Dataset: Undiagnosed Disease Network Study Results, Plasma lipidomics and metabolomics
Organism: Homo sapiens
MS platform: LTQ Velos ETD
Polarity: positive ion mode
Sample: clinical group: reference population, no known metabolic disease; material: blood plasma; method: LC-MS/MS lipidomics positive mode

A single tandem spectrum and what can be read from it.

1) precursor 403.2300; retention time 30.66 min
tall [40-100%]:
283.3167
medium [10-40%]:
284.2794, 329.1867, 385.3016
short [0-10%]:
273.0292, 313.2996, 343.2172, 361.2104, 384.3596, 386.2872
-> Unassigned.
